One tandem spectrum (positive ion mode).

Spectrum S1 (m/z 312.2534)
57.0705:94[C4H9+] 67.0548:74[C5H7+] 72.0448:101[C3H6NO+] 74.0970:999[C4H12N+] 79.0547:50[C6H7+] 81.0703:128[C6H9+] 83.0863:48[C6H11+] 91.0546:65[C7H7+] 93.0703:103[C7H9+] 95.0860:124[C7H11+] 103.0754:62[C5H11O2+] 107.0857:79[C8H11+] 109.1011:43[C8H13+] 111.0809:45[C7H11O+] 121.1010:70[C9H13+ (loss of C9H21NO3)] 133.1009:69[C10H13+ (loss of C8H21NO3)] 135.1162:47 147.1165:77[C11H15+ (loss of C7H19NO3)] 276.2312:77 294.1692:40 294.2426:545 312.2524:118[precursor]
-> Composition C18H34NO3+; not identified further. (p = 1.00). Observed at 5.2 min.

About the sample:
Mass spectrometer: Q Exactive HF
Preparation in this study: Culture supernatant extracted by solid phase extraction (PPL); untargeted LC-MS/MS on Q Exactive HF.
This injection: extract: solid phase extraction (PPL); run type: medium control
Title: Iron Oxidizing Bacteria Exo-Metabolomics
